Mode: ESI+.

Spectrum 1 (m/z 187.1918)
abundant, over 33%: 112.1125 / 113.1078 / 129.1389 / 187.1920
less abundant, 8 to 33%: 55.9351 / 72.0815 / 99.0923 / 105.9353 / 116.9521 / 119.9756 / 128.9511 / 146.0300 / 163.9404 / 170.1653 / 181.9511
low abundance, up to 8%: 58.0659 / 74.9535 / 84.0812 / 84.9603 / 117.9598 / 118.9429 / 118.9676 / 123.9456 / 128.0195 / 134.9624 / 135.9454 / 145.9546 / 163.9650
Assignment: Likely formula C9H22N4 ([M+H]+, ion C9H23N4+). RT = 165 s.
Peak assignments: 187.1920 = precursor; 170.1653 = C9H20N3+; 129.1389 = C7H17N2+; 113.1078 = C6H13N2+; 112.1125 = C7H14N+; 99.0923 = C5H11N2+; 84.0812 = C5H10N+; 72.0815 = C4H10N+

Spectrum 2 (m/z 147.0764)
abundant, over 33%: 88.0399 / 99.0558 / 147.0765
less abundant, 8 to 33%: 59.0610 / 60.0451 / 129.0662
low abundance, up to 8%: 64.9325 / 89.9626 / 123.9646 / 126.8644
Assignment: Likely formula C5H10N2O3 ([M+H]+, ion C5H11N2O3+). RT = 167 s.
Peak assignments: 147.0765 = precursor; 129.0662 = C5H9N2O2+; 99.0558 = C4H7N2O+; 88.0399 = C3H6NO2+; 60.0451 = C2H6NO+; 59.0610 = C2H7N2+

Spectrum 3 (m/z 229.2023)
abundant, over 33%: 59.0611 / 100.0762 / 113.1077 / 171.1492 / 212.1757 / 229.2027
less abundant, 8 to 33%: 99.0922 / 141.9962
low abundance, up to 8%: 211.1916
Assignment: Likely formula C11H24N4O ([M+H]+, ion C11H25N4O+). Likely class: Carboxylic acids and derivatives. RT = 171 s.
Chance of each structure for C11H24N4O [M+H]+: CC(=N)NCCCCNCCCNC(C)=O (in silico): 13%; not listed: 87%
Peak assignments: 229.2027 = precursor; 212.1757 = C11H22N3O+; 211.1916 = C11H23N4+; 171.1492 = C9H19N2O+; 113.1077 = C6H13N2+; 100.0762 = C5H10NO+; 99.0922 = C5H11N2+; 59.0611 = C2H7N2+

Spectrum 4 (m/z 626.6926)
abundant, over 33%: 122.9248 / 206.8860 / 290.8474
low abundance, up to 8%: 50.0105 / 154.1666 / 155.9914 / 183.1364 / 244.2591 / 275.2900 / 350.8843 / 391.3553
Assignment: Unassigned. RT = 179 s

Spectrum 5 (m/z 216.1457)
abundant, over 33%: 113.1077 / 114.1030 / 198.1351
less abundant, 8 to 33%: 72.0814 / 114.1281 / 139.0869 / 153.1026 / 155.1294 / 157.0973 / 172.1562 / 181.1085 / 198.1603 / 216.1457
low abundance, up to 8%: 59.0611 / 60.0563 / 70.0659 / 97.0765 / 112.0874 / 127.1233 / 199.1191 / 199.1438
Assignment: Likely formula C8H17N5O2 ([M+H]+, ion C8H18N5O2+). RT = 182 s.
Peak assignments: 216.1457 = precursor; 198.1351 = C8H16N5O+; 181.1085 = C8H13N4O+; 172.1562 = C7H18N5+; 157.0973 = C7H13N2O2+; 155.1294 = C7H15N4+; 139.0869 = C7H11N2O+; 127.1233 = C7H15N2+; 114.1030 = C5H12N3+; 113.1077 = C6H13N2+; 97.0765 = C5H9N2+; 72.0814 = C4H10N+; 70.0659 = C4H8N+; 59.0611 = C2H7N2+

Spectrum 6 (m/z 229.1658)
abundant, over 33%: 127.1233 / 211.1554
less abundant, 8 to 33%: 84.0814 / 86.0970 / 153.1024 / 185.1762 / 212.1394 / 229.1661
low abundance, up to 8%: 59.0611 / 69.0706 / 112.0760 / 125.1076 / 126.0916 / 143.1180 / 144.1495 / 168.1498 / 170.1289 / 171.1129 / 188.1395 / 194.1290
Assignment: Likely formula C10H20N4O2 ([M+H]+, ion C10H21N4O2+). RT = 183 s.
Chance of each structure for C10H20N4O2 [M+H]+: CC(N)=NCCCCC(N=C(C)N)C(=O)O (in silico): 15%; not listed: 85%
Peak assignments: 229.1661 = precursor; 212.1394 = C10H18N3O2+; 211.1554 = C10H19N4O+; 185.1762 = C9H21N4+; 153.1024 = C8H13N2O+; 144.1495 = C7H18N3+; 143.1180 = C7H15N2O+; 127.1233 = C7H15N2+; 125.1076 = C7H13N2+; 86.0970 = C5H12N+; 84.0814 = C5H10N+; 59.0611 = C2H7N2+

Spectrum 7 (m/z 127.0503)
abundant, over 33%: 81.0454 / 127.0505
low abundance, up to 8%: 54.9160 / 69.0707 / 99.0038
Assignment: Likely formula C5H6N2O2 ([M+H]+, ion C5H7N2O2+). RT = 186 s.
Chance of each structure for C5H6N2O2 [M+H]+: 4-imidazoleacetic acid, O=C(O)Cc1cnc[nH]1: 16%; 1-Imidazoleacetic acid, O=C(O)Cn1ccnc1: 10%; not listed: 74%
Peak assignments: 127.0505 = precursor; 81.0454 = C4H5N2+

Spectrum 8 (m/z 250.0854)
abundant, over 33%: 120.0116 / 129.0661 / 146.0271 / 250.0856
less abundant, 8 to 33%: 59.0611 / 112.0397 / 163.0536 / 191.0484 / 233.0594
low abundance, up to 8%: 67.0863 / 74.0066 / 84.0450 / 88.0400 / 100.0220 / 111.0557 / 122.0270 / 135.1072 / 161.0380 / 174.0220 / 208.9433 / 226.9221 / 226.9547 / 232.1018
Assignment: Likely formula C8H15N3O4S ([M+H]+, ion C8H16N3O4S+). Likely class: Carboxylic acids and derivatives. RT = 186 s.
Chance of each structure for C8H15N3O4S [M+H]+: CC(N)=NC(CSCC(N)C(=O)O)C(=O)O (in silico): 19%; not listed: 81%
Peak assignments: 250.0856 = precursor; 233.0594 = C8H13N2O4S+; 191.0484 = C6H11N2O3S+; 174.0220 = C6H8NO3S+; 163.0536 = C5H11N2O2S+; 161.0380 = C5H9N2O2S+; 146.0271 = C5H8NO2S+; 129.0661 = C5H9N2O2+; 122.0270 = C3H8NO2S+; 120.0116 = C3H6NO2S+; 112.0397 = C5H6NO2+; 111.0557 = C5H7N2O+; 100.0220 = C4H6NS+; 88.0400 = C3H6NO2+; 59.0611 = C2H7N2+

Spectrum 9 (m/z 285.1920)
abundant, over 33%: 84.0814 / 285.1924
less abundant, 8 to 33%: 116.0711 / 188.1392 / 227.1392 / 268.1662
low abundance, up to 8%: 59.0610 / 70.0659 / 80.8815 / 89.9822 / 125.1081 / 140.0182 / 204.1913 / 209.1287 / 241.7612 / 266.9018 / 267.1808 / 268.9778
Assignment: Likely formula C13H24N4O3 ([M+H]+, ion C13H25N4O3+). Likely class: Carboxylic acids and derivatives. RT = 187 s.
Chance of each structure for C13H24N4O3 [M+H]+: CC(=N)NCCCCC(N)C(=O)N1CCCC1C(=O)O (in silico): 16%; not listed: 84%
Peak assignments: 285.1924 = precursor; 268.1662 = C13H22N3O3+; 227.1392 = C11H19N2O3+; 209.1287 = C11H17N2O2+; 188.1392 = C8H18N3O2+; 125.1081 = C7H13N2+; 116.0711 = C5H10NO2+; 84.0814 = C5H10N+; 70.0659 = C4H8N+; 59.0610 = C2H7N2+

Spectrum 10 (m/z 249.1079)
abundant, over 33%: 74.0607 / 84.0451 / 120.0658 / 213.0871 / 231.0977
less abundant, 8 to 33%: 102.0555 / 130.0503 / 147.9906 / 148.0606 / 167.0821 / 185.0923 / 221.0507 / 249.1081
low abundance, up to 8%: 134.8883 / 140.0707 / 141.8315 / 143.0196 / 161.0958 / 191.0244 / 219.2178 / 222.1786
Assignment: Putatively Glu-Thr (C9H16N2O6, [M+H]+): CC(O)C(NC(=O)C(N)CCC(=O)O)C(=O)O. (Carboxylic acids and derivatives). RT = 188 s.
Peak assignments: 249.1081 = precursor; 231.0977 = C9H15N2O5+; 213.0871 = C9H13N2O4+; 185.0923 = C8H13N2O3+; 167.0821 = C8H11N2O2+; 140.0707 = C7H10NO2+; 130.0503 = C5H8NO3+ from *C(=O)C(N)CCC(=O)O; 120.0658 = C4H10NO3+ from *NC(C(=O)O)C(C)O; 102.0555 = C4H8NO2+ from *C(N)CCC(=O)O; 84.0451 = C4H6NO+; 74.0607 = C3H8NO+

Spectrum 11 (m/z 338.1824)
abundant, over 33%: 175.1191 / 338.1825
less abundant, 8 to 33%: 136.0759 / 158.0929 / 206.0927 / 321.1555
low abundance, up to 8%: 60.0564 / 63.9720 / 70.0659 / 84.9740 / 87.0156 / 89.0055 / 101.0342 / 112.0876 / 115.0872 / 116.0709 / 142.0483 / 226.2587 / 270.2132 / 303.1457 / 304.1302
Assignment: Level 3: related to the [M+H]+ ion of 2-(2-amino-3-phenylpropanamido)-5-carbamimidamidopentanoic acid, N=C(N)NCCCC(NC(=O)C(N)Cc1ccccc1)C(=O)O, with +O (+15.9949 Da). (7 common, 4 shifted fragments) That gives C15H23N5O4 ([M+H]+). Suggests an extra oxygen (hydroxylated or oxidized form). The link is tentative. RT = 188 s.
Peak assignments: 338.1825 = precursor; 303.1457 = C15H19N4O3+; 206.0927 = C10H12N3O2+; 175.1191 = C6H15N4O2+; 158.0929 = C6H12N3O2+; 136.0759 = C8H10NO+; 116.0709 = C5H10NO2+; 115.0872 = C5H11N2O+; 112.0876 = C5H10N3+; 70.0659 = C4H8N+

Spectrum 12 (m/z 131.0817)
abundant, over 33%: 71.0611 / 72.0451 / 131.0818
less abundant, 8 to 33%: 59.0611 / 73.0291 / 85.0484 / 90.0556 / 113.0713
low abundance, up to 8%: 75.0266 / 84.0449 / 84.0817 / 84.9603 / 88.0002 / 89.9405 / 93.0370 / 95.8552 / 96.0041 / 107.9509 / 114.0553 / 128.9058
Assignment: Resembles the [M+H]+ spectrum of 3-Guanidinopropionic acid (N=C(N)NCCC(=O)O, m/z 132.0768); the precursor differs by +CH -N. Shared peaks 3, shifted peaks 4. Formula C5H10N2O2, [M+H]+. The scaffold is a hypothesis. RT = 189 s.
Peak assignments: 131.0818 = precursor; 114.0553 = C5H8NO2+; 113.0713 = C5H9N2O+; 90.0556 = C3H8NO2+; 73.0291 = C3H5O2+; 72.0451 = C3H6NO+; 71.0611 = C3H7N2+; 59.0611 = C2H7N2+

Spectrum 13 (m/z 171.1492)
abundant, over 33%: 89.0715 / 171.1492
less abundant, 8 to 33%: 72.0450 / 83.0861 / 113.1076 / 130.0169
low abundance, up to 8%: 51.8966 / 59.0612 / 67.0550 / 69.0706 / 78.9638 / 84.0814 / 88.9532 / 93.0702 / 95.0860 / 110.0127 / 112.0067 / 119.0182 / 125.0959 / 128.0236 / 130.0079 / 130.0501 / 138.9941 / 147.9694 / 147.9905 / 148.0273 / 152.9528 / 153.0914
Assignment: Likely formula C9H18N2O ([M+H]+, ion C9H19N2O+). RT = 190 s.
Peak assignments: 171.1492 = precursor; 125.0959 = C8H13O+; 113.1076 = C6H13N2+; 95.0860 = C7H11+; 93.0702 = C7H9+; 89.0715 = C3H9N2O+; 84.0814 = C5H10N+; 83.0861 = C6H11+; 72.0450 = C3H6NO+; 69.0706 = C5H9+; 67.0550 = C5H7+; 59.0612 = C2H7N2+

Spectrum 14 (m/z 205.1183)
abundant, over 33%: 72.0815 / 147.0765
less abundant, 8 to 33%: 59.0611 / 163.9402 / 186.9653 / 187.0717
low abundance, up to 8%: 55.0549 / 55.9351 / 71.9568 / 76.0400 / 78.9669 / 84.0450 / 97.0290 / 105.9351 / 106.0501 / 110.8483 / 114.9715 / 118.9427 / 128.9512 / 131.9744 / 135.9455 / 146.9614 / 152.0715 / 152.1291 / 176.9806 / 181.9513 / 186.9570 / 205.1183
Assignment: Likely formula C8H16N2O4 ([M+H]+, ion C8H17N2O4+). Likely class: Carboxylic acids and derivatives. RT = 191 s.
Peak assignments: 205.1183 = precursor; 147.0765 = C5H11N2O3+; 84.0450 = C4H6NO+; 72.0815 = C4H10N+; 59.0611 = C2H7N2+

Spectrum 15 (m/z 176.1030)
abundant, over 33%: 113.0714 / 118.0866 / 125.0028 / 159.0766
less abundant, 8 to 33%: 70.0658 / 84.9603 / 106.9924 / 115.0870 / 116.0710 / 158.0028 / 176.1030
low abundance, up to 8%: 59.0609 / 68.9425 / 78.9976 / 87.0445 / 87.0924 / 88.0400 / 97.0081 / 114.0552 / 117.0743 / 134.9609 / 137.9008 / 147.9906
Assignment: [M+H]+ of C6H13N3O3: Citrulline, NC(=O)NCCCC(N)C(=O)O. Likely class: Carboxylic acids and derivatives. RT = 191 s.
Chance of each structure for C6H13N3O3 [M+H]+: Citrulline, NC(=O)NCCCC(N)C(=O)O: 91%; not listed: 9%
Peak assignments: 176.1030 = precursor; 159.0766 = C6H11N2O3+; 118.0866 = C5H12NO2+ from *CCCC(N)C(=O)O; 116.0710 = C5H10NO2+ from *CCCC(N)C(=O)O; 115.0870 = C5H11N2O+; 114.0552 = C5H8NO2+; 113.0714 = C5H9N2O+; 70.0658 = C4H8N+

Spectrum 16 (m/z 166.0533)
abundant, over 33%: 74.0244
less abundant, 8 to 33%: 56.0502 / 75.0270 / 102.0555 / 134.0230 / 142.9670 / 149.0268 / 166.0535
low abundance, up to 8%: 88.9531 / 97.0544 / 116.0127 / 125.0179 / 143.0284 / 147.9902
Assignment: Putatively Methionine sulfoxide (C5H11NO3S, [M+H]+): CS(=O)CCC(N)C(=O)O. Compound class: Carboxylic acids and derivatives. RT = 192 s.
Peak assignments: 166.0535 = precursor; 149.0268 = C5H9O3S+; 102.0555 = C4H8NO2+ from *CCC(N)C(=O)O; 74.0244 = C2H4NO2+; 56.0502 = C3H6N+

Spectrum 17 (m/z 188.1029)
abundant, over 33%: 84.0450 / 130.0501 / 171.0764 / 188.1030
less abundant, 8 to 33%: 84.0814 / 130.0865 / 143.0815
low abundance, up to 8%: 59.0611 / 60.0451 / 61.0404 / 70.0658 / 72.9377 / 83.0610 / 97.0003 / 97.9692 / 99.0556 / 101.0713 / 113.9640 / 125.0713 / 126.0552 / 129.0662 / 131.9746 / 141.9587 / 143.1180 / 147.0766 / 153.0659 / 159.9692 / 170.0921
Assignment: Likely formula C7H13N3O3 ([M+H]+, ion C7H14N3O3+). Likely class: Carboxylic acids and derivatives. RT = 193 s.
Chance of each structure for C7H13N3O3 [M+H]+: CC(=N)NC(=O)CCC(N)C(=O)O (in silico): 13%; CC(=O)NC(CCC(=N)N)C(=O)O (in silico): 5%; 5-amino-2-(1-aminoethylideneamino)-5-oxopentanoic acid, CC(N)=NC(CCC(N)=O)C(=O)O: 5%; not listed: 77%
Peak assignments: 188.1030 = precursor; 171.0764 = C7H11N2O3+; 153.0659 = C7H9N2O2+; 143.0815 = C6H11N2O2+; 130.0865 = C6H12NO2+; 130.0501 = C5H8NO3+; 84.0814 = C5H10N+; 84.0450 = C4H6NO+; 60.0451 = C2H6NO+; 59.0611 = C2H7N2+

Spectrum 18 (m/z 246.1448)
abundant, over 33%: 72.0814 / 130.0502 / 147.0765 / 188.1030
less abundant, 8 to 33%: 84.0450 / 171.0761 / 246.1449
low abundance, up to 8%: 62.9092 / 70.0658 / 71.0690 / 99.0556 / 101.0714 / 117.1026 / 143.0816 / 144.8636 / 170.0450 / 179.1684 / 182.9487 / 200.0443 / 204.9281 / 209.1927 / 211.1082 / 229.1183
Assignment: Likely formula C10H19N3O4 ([M+H]+, ion C10H20N3O4+). Likely class: Carboxylic acids and derivatives. RT = 194 s.
Chance of each structure for C10H19N3O4 [M+H]+: H-Val-Gln-OH, CC(C)C(N)C(=O)NC(CCC(N)=O)C(=O)O: 61%; not listed: 39%
Peak assignments: 246.1449 = precursor; 229.1183 = C10H17N2O4+; 188.1030 = C7H14N3O3+; 171.0761 = C7H11N2O3+; 147.0765 = C5H11N2O3+; 130.0502 = C5H8NO3+; 84.0450 = C4H6NO+; 72.0814 = C4H10N+; 70.0658 = C4H8N+

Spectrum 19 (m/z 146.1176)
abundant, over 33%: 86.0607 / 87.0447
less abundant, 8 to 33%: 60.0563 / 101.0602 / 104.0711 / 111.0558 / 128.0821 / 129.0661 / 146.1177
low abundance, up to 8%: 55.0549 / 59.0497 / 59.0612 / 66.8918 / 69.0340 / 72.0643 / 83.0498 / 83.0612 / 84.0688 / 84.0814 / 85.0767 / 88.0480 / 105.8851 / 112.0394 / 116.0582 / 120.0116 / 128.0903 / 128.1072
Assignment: Ion formula C7H16NO2+; adduct and structure open. RT = 195 s.
Peak assignments: 146.1177 = precursor; 128.1072 = C7H14NO+; 104.0711 = C4H10NO2+; 101.0602 = C5H9O2+; 87.0447 = C4H7O2+; 86.0607 = C4H8NO+; 84.0814 = C5H10N+; 55.0549 = C4H7+

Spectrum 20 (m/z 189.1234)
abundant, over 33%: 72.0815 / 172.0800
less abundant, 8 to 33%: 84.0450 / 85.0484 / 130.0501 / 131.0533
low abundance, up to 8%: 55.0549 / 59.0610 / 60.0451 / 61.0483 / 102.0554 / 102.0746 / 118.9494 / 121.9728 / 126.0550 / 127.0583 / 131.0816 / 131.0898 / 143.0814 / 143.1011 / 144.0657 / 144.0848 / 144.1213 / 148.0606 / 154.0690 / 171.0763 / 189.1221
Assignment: Likely formula C8H16N2O3 ([M+H]+, ion C8H17N2O3+). Likely class: Carboxylic acids and derivatives. RT = 197 s.
Peak assignments: 189.1221 = precursor; 131.0816 = C5H11N2O2+; 130.0501 = C5H8NO3+; 102.0554 = C4H8NO2+; 84.0450 = C4H6NO+; 72.0815 = C4H10N+; 55.0549 = C4H7+

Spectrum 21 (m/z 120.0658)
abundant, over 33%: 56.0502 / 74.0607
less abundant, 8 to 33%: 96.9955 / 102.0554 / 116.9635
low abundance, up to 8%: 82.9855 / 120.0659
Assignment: Likely formula C4H9NO3 ([M+H]+, ion C4H10NO3+). Likely class: Carboxylic acids and derivatives. RT = 197 s.
Chance of each structure for C4H9NO3 [M+H]+: threonine, CC(O)C(N)C(=O)O: 14%; not listed: 86%
Peak assignments: 120.0659 = precursor; 102.0554 = C4H8NO2+; 74.0607 = C3H8NO+; 56.0502 = C3H6N+

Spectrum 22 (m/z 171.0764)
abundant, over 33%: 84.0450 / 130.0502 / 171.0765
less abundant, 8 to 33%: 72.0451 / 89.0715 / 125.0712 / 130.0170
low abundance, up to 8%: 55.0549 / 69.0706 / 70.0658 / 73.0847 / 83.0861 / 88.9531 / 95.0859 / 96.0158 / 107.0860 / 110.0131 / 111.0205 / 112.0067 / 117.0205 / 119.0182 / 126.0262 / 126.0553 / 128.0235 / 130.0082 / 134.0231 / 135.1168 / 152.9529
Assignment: Ion formula C7H11N2O3+; adduct and structure open. Likely class: Carboxylic acids and derivatives. Possibly formed in the source. RT = 198 s.
Peak assignments: 171.0765 = precursor; 130.0502 = C5H8NO3+; 125.0712 = C6H9N2O+; 89.0715 = C3H9N2O+; 84.0450 = C4H6NO+; 83.0861 = C6H11+; 72.0451 = C3H6NO+; 70.0658 = C4H8N+; 69.0706 = C5H9+

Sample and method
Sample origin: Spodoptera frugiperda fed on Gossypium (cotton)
Mass spectrometer: Q Exactive
Preparation in this study: C18 reversed-phase UPLC on a Thermo Q Exactive, positive polarity, data-dependent MS/MS.
This injection: material: larval midgut content; method: C18 reversed phase UPLC, positive mode, Q Exactive
Study: Massive Cotton pos gutcontent faeces
